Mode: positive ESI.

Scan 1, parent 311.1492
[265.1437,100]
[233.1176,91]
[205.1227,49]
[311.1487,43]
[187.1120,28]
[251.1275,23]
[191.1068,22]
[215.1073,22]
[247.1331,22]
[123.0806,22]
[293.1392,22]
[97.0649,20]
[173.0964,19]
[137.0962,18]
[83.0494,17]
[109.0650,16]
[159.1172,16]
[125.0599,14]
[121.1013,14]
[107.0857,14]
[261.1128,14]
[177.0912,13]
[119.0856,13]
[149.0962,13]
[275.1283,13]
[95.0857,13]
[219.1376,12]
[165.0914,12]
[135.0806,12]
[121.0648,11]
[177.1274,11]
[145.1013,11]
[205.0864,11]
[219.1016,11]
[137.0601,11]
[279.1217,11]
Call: C16H23O6+; most likely C16H22O6 as [M+H]+. No structure assigned. tR 393 s.

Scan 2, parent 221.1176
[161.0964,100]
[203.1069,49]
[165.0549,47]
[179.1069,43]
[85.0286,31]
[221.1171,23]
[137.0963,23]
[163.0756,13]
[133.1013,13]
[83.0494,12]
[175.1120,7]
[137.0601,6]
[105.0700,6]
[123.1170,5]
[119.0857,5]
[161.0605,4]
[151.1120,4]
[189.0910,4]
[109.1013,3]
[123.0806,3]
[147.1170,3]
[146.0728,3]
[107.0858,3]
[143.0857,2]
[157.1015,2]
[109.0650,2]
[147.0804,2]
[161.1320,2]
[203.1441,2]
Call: Composition C13H17O3+; not identified further. tR 395 s.

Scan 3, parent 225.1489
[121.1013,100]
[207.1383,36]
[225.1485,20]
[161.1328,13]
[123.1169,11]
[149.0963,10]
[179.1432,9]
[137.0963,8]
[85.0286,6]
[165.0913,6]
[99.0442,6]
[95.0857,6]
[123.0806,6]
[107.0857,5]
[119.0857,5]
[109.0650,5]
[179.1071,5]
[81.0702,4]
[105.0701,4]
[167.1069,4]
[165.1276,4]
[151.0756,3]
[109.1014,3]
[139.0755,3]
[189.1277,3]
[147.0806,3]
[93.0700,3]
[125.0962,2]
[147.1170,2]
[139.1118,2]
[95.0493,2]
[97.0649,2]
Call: C13H21O3+; most likely C13H20O3 as [M+H]+. No structure assigned. tR 396 s.

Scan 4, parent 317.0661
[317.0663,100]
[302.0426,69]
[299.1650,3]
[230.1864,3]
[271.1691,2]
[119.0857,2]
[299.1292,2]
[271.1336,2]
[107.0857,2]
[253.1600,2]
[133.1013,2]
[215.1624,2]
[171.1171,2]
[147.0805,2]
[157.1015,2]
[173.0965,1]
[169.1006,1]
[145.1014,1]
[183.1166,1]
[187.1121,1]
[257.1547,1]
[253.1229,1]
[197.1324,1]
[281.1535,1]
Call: Composition C16H13O7+; not identified further. Class: Flavonoids. tR 397 s.

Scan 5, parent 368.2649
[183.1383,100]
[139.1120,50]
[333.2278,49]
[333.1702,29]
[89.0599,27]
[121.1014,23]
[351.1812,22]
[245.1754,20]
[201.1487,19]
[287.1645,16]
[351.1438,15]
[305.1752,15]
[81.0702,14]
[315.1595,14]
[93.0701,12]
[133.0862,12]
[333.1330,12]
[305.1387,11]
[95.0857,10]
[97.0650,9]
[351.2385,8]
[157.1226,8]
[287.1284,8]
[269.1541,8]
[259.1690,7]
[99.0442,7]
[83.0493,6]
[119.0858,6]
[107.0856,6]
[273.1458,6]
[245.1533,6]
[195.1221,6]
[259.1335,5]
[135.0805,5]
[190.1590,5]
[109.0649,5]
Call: C17H38NO7+; most likely C17H34O7 as [M+NH4]+. No structure assigned. tR 398 s.

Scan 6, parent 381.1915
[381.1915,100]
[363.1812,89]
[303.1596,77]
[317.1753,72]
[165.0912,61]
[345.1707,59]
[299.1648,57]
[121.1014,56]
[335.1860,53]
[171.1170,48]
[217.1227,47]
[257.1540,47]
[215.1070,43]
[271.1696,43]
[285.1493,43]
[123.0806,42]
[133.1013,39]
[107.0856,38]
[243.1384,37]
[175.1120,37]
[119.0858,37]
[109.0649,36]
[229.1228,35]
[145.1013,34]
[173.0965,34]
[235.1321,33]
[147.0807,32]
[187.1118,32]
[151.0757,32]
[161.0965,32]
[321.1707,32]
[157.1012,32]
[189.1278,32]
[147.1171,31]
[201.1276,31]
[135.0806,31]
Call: C20H29O7+; most likely C20H28O7 as [M+H]+. No structure assigned. tR 401 s.

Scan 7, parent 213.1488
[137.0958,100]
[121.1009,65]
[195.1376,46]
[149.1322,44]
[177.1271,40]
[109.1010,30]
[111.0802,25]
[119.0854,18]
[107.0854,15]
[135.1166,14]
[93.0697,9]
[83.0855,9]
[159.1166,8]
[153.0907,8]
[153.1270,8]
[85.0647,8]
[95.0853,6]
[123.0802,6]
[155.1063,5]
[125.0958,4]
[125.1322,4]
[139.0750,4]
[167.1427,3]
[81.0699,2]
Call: C12H21O3+; most likely C12H20O3 as [M+H]+. No structure assigned. tR 403 s.

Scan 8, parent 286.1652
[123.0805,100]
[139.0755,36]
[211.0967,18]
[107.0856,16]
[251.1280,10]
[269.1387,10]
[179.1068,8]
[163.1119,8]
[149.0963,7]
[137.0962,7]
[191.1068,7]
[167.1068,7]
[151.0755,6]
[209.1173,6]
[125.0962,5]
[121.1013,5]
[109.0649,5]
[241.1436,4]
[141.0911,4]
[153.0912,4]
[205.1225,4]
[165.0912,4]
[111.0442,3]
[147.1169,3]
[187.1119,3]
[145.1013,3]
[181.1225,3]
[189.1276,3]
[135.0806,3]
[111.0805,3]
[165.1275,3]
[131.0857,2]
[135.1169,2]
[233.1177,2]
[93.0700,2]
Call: Composition C14H24NO5+; not identified further. tR 404 s.

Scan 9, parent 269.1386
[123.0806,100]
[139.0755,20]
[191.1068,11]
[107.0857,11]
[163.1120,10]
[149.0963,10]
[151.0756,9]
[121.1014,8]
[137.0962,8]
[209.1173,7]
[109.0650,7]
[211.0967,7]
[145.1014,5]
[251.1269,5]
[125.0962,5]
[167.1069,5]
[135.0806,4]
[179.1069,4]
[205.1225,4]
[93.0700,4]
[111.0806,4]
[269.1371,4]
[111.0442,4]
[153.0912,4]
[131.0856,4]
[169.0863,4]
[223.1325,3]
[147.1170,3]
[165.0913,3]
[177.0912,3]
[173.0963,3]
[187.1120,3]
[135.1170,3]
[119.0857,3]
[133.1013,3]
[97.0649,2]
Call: Composition C14H21O5+; not identified further. tR 404 s.

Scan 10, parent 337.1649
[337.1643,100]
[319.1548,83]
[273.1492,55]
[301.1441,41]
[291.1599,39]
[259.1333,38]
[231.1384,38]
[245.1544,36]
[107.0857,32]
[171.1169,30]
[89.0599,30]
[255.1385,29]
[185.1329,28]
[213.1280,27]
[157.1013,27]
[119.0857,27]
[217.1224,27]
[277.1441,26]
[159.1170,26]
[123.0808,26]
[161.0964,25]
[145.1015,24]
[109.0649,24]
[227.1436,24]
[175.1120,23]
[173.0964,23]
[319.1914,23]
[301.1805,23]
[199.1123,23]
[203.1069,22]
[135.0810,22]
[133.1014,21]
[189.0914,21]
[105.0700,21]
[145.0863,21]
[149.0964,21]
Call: C18H25O6+; most likely C18H24O6 as [M+H]+. No structure assigned. tR 404 s.

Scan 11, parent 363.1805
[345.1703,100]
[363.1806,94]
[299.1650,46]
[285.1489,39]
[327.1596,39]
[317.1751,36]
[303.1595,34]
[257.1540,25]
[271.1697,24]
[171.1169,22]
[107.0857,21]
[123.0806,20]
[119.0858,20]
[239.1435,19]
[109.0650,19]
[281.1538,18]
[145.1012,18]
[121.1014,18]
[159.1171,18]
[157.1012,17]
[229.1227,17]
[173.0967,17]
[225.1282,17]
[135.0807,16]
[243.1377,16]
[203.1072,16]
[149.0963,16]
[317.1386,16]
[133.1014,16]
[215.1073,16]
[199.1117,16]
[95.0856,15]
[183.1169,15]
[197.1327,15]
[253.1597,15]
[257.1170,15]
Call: C20H27O6+; most likely C20H26O6 as [M+H]+. No structure assigned. tR 406 s.

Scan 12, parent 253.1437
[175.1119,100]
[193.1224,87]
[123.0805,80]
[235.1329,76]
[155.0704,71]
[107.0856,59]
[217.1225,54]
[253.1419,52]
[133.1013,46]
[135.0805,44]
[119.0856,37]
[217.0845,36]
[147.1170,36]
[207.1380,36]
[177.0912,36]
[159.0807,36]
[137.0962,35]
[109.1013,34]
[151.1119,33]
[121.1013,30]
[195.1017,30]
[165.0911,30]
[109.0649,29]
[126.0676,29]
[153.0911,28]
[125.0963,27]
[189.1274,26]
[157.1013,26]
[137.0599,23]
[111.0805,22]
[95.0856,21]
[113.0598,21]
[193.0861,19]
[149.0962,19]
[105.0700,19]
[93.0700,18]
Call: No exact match. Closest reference: artemisinin, CC1CCC2C(C)C(=O)OC3OC4(C)CCC1C32OO4 ([M+H-H2O]+ 265.1434), shifted by -12.0000 (-C). 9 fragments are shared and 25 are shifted. That gives C14H21O4+. Treat the relationship as a lead only. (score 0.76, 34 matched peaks). tR 407 s.

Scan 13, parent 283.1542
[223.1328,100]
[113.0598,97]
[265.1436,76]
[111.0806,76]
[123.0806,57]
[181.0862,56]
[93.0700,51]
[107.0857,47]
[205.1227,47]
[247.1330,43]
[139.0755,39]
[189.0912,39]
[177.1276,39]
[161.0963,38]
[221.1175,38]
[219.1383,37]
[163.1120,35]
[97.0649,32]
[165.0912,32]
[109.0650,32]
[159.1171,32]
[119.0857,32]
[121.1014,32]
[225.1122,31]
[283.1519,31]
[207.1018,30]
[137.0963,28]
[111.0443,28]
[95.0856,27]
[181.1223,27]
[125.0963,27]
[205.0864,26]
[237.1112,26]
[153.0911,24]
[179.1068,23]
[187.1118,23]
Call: Composition C15H23O5+; not identified further. tR 408 s.

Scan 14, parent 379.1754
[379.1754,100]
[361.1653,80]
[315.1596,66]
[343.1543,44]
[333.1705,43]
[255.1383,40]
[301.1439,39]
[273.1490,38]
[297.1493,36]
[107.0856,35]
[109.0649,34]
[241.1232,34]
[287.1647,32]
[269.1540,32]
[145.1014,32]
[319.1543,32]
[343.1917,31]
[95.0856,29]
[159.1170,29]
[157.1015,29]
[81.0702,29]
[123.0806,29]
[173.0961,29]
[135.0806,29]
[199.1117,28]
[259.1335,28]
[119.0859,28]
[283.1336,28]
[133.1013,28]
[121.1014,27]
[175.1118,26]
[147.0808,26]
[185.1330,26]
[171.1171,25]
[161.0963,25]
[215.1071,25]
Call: C20H27O7+; most likely C20H26O7 as [M+H]+. No structure assigned. tR 409 s.

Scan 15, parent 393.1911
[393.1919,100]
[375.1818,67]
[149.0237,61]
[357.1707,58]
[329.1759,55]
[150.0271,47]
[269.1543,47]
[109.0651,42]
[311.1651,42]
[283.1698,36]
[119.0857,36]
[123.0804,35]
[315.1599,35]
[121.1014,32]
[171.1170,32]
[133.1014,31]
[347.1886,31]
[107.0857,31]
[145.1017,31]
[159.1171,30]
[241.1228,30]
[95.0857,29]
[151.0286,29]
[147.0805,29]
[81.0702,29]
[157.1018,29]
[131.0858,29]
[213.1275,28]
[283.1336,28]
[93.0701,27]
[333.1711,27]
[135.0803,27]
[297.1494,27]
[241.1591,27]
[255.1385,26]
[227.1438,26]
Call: C21H29O7+; most likely C21H28O7 as [M+H]+. No structure assigned. Class: Prenol lipids. tR 410 s.

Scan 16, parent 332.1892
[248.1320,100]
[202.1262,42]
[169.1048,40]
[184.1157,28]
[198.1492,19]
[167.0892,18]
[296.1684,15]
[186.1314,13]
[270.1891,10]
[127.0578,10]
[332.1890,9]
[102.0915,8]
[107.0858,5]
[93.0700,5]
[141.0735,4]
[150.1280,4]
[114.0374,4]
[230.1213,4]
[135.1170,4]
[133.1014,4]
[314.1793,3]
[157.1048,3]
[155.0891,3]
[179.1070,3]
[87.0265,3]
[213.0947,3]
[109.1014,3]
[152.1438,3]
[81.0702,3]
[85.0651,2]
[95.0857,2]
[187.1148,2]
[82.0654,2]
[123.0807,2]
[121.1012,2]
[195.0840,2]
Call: C16H30NO4S+; most likely C16H29NO4S as [M+H]+. No structure assigned. tR 411 s.

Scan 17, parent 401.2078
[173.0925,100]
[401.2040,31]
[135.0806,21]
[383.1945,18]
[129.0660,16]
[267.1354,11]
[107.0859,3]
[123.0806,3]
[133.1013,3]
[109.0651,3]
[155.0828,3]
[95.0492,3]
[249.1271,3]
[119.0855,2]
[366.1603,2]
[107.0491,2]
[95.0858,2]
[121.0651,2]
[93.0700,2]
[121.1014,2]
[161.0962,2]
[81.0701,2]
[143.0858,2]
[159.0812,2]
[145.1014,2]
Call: Tentative composition C22H29N2O5+. tR 412 s.

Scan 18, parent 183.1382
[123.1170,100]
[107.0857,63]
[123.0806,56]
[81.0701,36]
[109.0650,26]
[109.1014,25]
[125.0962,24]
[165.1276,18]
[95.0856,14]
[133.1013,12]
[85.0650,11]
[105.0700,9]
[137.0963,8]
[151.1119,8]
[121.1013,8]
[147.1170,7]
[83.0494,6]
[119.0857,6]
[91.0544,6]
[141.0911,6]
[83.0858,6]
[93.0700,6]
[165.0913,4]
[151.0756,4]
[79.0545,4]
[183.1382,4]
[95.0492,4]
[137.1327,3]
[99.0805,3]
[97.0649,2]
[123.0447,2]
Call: C11H19O2+; most likely C11H18O2 as [M+H]+. No structure assigned. tR 412 s.

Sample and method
Source given for the study: environmental samples
Instrument: Q Exactive
Material: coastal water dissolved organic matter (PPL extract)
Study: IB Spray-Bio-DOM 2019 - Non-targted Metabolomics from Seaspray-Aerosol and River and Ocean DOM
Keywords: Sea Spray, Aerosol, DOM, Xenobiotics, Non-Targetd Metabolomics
